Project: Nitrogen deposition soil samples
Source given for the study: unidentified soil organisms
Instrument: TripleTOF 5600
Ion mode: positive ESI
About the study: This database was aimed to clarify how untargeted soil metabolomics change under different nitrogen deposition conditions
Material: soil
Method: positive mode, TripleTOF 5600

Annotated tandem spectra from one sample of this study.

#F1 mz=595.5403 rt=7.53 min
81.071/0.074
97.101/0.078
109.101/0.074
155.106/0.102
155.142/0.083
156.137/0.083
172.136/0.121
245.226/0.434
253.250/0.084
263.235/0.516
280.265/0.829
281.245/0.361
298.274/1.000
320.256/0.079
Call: Ion formula C36H71N2O4+; adduct and structure open. Confidence 0.99.
Fragment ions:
  81.071: C6H9+
  97.101: C7H13+
  109.101: C8H13+
  155.106: C9H15O2+
  155.142: C10H19O+
  156.137: C9H18NO+
  245.226: C18H29+
  280.265: C18H34NO+
  298.274: C18H36NO2+

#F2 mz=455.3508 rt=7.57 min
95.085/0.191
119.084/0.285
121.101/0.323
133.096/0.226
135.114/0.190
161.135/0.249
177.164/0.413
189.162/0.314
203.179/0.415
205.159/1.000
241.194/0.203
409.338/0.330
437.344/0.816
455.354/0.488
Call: Ion formula C30H47O3+; adduct and structure open. Class: Prenol lipids. Confidence 0.97.
Fragment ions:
  95.085: C7H11+
  121.101: C9H13+
  177.164: C13H21+
  203.179: C15H23+
  205.159: C14H21O+
  241.194: C18H25+
  437.344: C30H45O2+
  455.354: C30H47O3+ precursor

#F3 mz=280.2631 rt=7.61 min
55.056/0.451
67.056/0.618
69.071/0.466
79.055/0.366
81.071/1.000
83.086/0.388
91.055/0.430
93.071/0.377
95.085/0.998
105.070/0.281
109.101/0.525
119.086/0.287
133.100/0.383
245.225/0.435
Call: Ion formula C18H34NO+; adduct and structure open. Class: Fatty Acyls. Confidence 1.00.
Fragment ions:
  69.071: C5H9+
  79.055: C6H7+
  81.071: C6H9+
  83.086: C6H11+
  91.055: C7H7+
  93.071: C7H9+
  95.085: C7H11+
  105.070: C8H9+
  109.101: C8H13+
  119.086: C9H11+
  245.225: C18H29+

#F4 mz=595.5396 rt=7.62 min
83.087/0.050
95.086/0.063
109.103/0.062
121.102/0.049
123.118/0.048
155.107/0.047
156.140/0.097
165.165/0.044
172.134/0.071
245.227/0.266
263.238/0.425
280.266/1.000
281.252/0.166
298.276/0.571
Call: Ion formula C36H71N2O4+; adduct and structure open. Confidence 0.99.
Fragment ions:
  95.086: C7H11+
  109.103: C8H13+
  121.102: C9H13+
  123.118: C9H15+
  155.107: C9H15O2+
  156.140: C9H18NO+
  165.165: C12H21+
  172.134: C9H18NO2+
  245.227: C18H29+
  263.238: C18H31O+
  280.266: C18H34NO+
  298.276: C18H36NO2+

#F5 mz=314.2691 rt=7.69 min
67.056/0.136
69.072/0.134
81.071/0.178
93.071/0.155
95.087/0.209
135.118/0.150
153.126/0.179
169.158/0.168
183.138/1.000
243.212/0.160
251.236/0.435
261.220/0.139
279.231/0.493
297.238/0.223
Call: Ion formula C18H36NO3+; adduct and structure open. Confidence 0.99.
Fragment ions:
  67.056: C5H7+
  81.071: C6H9+
  93.071: C7H9+
  95.087: C7H11+
  135.118: C10H15+
  153.126: C10H17O+
  169.158: C11H21O+
  183.138: C11H19O2+
  243.212: C18H27+
  251.236: C17H31O+
  261.220: C18H29O+
  279.231: C18H31O2+

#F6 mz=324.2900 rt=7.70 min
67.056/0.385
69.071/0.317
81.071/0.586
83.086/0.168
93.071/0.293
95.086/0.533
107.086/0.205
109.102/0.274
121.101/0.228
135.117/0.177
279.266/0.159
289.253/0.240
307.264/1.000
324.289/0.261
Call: Ion formula C20H38NO2+; adduct and structure open. Confidence 1.00.
Fragment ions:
  67.056: C5H7+
  69.071: C5H9+
  81.071: C6H9+
  83.086: C6H11+
  93.071: C7H9+
  95.086: C7H11+
  107.086: C8H11+
  109.102: C8H13+
  121.101: C9H13+
  135.117: C10H15+
  289.253: C20H33O+
  307.264: C20H35O2+
  324.289: C20H38NO2+ precursor

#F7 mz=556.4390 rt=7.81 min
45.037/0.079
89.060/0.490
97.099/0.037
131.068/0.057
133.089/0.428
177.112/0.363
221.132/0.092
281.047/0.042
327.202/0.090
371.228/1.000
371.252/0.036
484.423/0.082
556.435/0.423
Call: Ion formula C28H62NO9+; adduct and structure open. Class: Organooxygen compounds. Confidence 1.00.
Fragment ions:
  89.060: C4H9O2+
  177.112: C8H17O4+
  221.132: C17H17+
  327.202: C14H31O8+
  371.228: C16H35O9+

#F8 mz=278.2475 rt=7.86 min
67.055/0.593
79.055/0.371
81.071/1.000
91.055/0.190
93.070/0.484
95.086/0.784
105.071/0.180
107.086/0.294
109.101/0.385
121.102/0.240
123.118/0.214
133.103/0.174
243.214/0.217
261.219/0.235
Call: Ion formula C18H32NO+; adduct and structure open. Confidence 0.98.
Fragment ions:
  67.055: C5H7+
  79.055: C6H7+
  81.071: C6H9+
  91.055: C7H7+
  93.070: C7H9+
  95.086: C7H11+
  105.071: C8H9+
  107.086: C8H11+
  109.101: C8H13+
  121.102: C9H13+
  123.118: C9H15+
  133.103: C10H13+

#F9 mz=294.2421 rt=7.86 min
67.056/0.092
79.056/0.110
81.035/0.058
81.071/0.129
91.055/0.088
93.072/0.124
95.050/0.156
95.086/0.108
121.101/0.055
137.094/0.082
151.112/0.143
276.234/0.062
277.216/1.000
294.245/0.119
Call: Ion formula C18H32NO2+; adduct and structure open. Confidence 0.99.
Fragment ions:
  79.056: C6H7+
  81.035: C5H5O+
  81.071: C6H9+
  91.055: C7H7+
  95.050: C6H7O+
  95.086: C7H11+
  121.101: C9H13+
  151.112: C10H15O+
  276.234: C18H30NO+
  277.216: C18H29O2+
  294.245: C18H32NO2+ precursor

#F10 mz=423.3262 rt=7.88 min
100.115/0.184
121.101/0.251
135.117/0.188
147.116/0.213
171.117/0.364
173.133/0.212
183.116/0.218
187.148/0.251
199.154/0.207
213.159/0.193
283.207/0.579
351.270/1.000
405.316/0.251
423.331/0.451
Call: Ion formula probably C29H43O2+. Confidence 0.86.
Fragment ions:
  121.101: C9H13+
  135.117: C10H15+
  147.116: C11H15+
  171.117: C13H15+
  173.133: C13H17+
  183.116: C14H15+
  187.148: C14H19+
  283.207: C20H27O+
  351.270: C25H35O+
  405.316: C29H41O+
  423.331: C29H43O2+ precursor

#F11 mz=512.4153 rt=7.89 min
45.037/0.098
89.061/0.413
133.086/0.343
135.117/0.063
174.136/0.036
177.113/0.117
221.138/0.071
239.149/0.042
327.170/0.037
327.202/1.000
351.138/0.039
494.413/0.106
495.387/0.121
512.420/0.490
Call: C26H58NO8+; most likely C26H54O8 as [M+NH4]+. No structure assigned. Class: Organooxygen compounds. Confidence 0.95.
Ranked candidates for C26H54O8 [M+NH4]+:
  Dodecylheptaglycol, CCCCCCCCCCCCOCCOCCOCCOCCOCCOCCOCCO: 0.18
  CCCCCCCCCCC(C)OCCOCCOCCOCCOCCOCCOCCO (in silico): 0.07
  CCCCCCCC(CCCC)OCCOCCOCCOCCOCCOCCOCCO: 0.06
  other: 0.69
Fragment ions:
  89.061: C4H9O2+
  133.086: C6H13O3+
  135.117: C10H15+
  177.113: C8H17O4+
  221.138: C10H21O5+
  239.149: C10H23O6+
  327.202: C14H31O8+
  495.387: C26H55O8+
  512.420: C26H58NO8+ precursor

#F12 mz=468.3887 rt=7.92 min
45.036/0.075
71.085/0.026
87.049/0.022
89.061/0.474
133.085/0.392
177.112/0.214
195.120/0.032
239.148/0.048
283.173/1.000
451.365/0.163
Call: C24H54NO7+; most likely C24H50O7 as [M+NH4]+. No structure assigned. Class: Organooxygen compounds. Confidence 0.98.
Ranked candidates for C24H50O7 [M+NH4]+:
  Hexaethylene glycol monododecyl ether, CCCCCCCCCCCCOCCOCCOCCOCCOCCOCCO: 0.45
  CCCCCCCCCCC(C)OCCOCCOCCOCCOCCOCCO (in silico): 0.04
  CCCCCCCC(CCCC)OCCOCCOCCOCCOCCOCCO: 0.03
  other: 0.48
Fragment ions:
  239.148: C10H23O6+
  283.173: C12H27O7+
  451.365: C24H51O7+
